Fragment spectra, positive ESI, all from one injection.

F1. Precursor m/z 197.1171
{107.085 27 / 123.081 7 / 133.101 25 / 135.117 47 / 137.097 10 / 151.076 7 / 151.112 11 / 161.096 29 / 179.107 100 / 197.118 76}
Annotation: C11H16O3, seen as [M+H]+. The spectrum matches Loliolide, CC1(C)CC(O)CC2(C)OC(=O)C=C12 (MSI level 2). RT = 454 s

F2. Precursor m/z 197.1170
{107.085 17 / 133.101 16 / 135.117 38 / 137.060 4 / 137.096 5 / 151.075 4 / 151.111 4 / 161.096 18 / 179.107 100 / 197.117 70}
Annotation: Fragments: 179.107 C11H15O2+, 161.096 C11H13O+, 135.117 C10H15+, 107.085 C8H11+. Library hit: Loliolide; C11H16O3; [M+H]+; CC1(C)CC(O)CC2(C)OC(=O)C=C12. RT = 408 s

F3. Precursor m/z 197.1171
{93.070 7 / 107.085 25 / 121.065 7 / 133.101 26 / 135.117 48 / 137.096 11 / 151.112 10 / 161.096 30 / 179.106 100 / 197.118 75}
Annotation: Fragment formulas: 179.106 C11H15O2+, 135.117 C10H15+. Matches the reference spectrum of Loliolide. Formula C11H16O3, ion [M+H]+, structure CC1(C)CC(O)CC2(C)OC(=O)C=C12. RT = 474 s

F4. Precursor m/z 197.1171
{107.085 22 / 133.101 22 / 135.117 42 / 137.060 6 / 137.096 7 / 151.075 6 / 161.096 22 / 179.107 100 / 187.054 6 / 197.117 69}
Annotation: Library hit: Loliolide; C11H16O3; [M+H]+; C1(=O)C=C2C(C)(C)CC(O)CC2(C)O1. RT = 418 s

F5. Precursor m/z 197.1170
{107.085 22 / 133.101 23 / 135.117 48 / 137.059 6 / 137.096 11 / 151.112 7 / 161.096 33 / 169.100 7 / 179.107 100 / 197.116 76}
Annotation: Neutral formula C11H16O3 ([M+H]+); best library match Loliolide, SMILES CC1(C)CC(O)CC2(C)OC(=O)C=C12. A positional isomer or stereoisomer could give the same spectrum. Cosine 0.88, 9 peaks. RT = 456 s

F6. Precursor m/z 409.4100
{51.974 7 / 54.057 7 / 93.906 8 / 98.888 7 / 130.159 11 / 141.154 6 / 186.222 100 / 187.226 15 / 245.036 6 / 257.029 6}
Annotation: No confident match or formula. RT = 414 s

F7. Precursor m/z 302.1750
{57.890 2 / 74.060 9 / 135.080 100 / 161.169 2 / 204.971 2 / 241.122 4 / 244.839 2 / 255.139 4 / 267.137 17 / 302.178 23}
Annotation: The ion is C18H24NO3+. Class: Benzene and substituted derivatives. RT = 463 s

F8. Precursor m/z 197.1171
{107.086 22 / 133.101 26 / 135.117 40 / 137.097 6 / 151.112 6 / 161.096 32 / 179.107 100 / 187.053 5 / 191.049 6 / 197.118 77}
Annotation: The precursor loses H2O (water) to 179.107, H4O2 (two waters) to 161.096. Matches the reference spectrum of Loliolide. Formula C11H16O3, ion [M+H]+, structure CC1(C)CC(O)CC2(C)OC(=O)C=C12. RT = 445 s

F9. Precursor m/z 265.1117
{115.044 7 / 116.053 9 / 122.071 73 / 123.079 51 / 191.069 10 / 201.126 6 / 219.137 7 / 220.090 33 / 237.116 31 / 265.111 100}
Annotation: The ion is C12H17N4OS+. RT = 448 s

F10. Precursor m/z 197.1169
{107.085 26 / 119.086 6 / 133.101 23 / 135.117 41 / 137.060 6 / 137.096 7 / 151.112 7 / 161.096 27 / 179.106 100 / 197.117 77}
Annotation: C11H16O3, seen as [M+H]+. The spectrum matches Loliolide, C1=C2C(C)(C)CC(O)CC2(C)OC1=O (MSI level 2). RT = 426 s

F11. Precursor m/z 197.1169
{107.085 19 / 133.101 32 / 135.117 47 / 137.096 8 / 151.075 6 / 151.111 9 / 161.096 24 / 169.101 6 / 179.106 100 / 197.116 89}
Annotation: Loliolide, C11H16O3, [M+H]+, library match (level 2). SMILES O=C1C=C2C(C)(C)CC(O)CC2(C)O1 A positional isomer or stereoisomer could give the same spectrum. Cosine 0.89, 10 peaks. RT = 428 s

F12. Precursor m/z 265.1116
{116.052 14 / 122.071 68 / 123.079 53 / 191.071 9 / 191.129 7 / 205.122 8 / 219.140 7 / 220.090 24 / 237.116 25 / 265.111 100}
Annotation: Peaks explained: 237.116 C11H17N4S+, 220.090 C11H14N3S+, 122.071 C6H8N3+, 116.052 C5H10NS+. The ion is C12H17N4OS+. RT = 436 s

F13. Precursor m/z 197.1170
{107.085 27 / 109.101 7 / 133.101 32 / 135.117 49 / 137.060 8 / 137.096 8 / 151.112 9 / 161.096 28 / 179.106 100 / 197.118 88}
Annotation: Fragments: 179.106 C11H15O2+, 161.096 C11H13O+, 151.112 C10H15O+, 135.117 C10H15+, 133.101 C10H13+, 107.085 C8H11+. C11H16O3, seen as [M+H]+. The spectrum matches Loliolide, CC1(C)CC(O)CC2(C)OC(=O)C=C12 (MSI level 2). RT = 437 s

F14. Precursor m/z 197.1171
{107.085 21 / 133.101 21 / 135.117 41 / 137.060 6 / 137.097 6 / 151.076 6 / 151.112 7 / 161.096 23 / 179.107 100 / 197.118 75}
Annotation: Loliolide, C11H16O3, [M+H]+, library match (level 2). SMILES CC1(C)CC(O)CC2(C)OC(=O)C=C12. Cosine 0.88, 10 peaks. RT = 475 s

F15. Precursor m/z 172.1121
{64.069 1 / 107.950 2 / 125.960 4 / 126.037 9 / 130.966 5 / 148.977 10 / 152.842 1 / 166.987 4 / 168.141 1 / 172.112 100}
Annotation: Unassigned. RT = 420 s

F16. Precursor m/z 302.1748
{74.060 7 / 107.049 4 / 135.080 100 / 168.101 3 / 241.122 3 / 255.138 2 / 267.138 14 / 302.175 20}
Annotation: Main product ions: 267.138 C18H19O2+, 135.080 C9H11O+. The ion is C18H24NO3+. Class: Benzene and substituted derivatives. RT = 471 s

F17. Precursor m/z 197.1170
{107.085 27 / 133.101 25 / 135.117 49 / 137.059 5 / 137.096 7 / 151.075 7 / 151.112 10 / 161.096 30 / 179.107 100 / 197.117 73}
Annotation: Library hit: Loliolide; C11H16O3; [M+H]+; CC1(C)CC(O)CC2(C)OC(=O)C=C12. No standard was run, so an isomer is possible. RT = 409 s

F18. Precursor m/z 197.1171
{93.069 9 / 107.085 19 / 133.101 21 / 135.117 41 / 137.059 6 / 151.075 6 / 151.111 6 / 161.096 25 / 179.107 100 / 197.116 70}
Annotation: Losses: H2O (water) to 179.107, H4O2 (two waters) to 161.096. Neutral formula C11H16O3 ([M+H]+); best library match Loliolide, SMILES CC1(C)CC(O)CC2(C)OC(=O)C=C12. No standard was run, so an isomer is possible. RT = 446 s

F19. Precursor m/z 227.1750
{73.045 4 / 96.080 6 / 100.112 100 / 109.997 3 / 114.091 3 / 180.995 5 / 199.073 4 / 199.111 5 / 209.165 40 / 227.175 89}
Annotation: Main product ions: 209.165 C12H21N2O+, 100.112 C6H14N+, 96.080 C6H10N+. The ion is C12H23N2O2+. RT = 427 s

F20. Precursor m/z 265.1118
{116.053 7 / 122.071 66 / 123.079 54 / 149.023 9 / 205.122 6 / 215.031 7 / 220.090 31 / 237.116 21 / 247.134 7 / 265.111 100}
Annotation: The ion is C12H17N4OS+. RT = 446 s

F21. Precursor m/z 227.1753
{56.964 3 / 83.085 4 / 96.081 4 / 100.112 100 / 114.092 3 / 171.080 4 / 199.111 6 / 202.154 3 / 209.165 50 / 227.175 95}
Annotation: The ion is C12H23N2O2+. RT = 446 s

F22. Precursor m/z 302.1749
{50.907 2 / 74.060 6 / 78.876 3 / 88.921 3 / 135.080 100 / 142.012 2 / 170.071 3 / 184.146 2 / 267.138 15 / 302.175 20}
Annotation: Fragments: 267.138 C18H19O2+, 135.080 C9H11O+, 74.060 C3H8NO+. The ion is C18H24NO3+. RT = 462 s

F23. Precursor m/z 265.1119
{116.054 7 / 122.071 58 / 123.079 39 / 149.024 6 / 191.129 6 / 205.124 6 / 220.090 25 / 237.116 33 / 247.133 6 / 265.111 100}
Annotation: Main product ions: 237.116 C11H17N4S+, 220.090 C11H14N3S+, 191.129 C10H15N4+, 122.071 C6H8N3+, 116.054 C5H10NS+. The ion is C12H17N4OS+. RT = 460 s

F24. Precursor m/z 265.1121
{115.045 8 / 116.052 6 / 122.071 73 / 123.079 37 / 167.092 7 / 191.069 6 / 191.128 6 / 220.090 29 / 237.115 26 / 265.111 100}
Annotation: The ion is C12H17N4OS+. RT = 416 s

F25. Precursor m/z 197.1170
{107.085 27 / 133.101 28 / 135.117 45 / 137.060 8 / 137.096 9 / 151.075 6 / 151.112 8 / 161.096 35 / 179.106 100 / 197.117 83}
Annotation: Level 2: Loliolide | C11H16O3 | [M+H]+ | CC1(C)CC(O)CC2(C)OC(=O)C=C12. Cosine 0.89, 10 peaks. RT = 436 s

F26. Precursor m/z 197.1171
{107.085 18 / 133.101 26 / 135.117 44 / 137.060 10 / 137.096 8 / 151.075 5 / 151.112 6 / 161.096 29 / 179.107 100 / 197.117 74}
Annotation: Loliolide, C11H16O3, [M+H]+, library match (level 2). SMILES CC1(C)CC(O)CC2(C)OC(=O)C=C12. RT = 465 s

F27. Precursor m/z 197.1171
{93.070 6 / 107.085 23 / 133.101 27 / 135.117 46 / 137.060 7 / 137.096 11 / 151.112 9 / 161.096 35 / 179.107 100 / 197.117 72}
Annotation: C11H16O3, seen as [M+H]+. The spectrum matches Loliolide, CC1(C)CC(O)CC2(C)OC(=O)C=C12 (MSI level 2). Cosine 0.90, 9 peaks. RT = 464 s

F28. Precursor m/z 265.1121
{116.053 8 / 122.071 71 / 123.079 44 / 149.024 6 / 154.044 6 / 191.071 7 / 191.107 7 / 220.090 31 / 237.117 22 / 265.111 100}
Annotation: Main product ions: 237.117 C11H17N4S+, 220.090 C11H14N3S+, 154.044 C6H8N3S+, 122.071 C6H8N3+, 116.053 C5H10NS+. The ion is C12H17N4OS+. RT = 473 s

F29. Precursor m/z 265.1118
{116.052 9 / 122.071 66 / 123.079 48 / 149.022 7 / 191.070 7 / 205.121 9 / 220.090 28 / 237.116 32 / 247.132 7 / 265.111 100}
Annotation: The ion is C12H17N4OS+. RT = 438 s

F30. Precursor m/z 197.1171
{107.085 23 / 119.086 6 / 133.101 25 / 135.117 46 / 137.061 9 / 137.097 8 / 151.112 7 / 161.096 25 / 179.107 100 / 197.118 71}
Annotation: Neutral formula C11H16O3 ([M+H]+); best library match Loliolide, SMILES OC1CC(C)(C)C2=CC(=O)OC2(C)C1. RT = 419 s

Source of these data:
Instrument: Q Exactive
Run type: blank
Data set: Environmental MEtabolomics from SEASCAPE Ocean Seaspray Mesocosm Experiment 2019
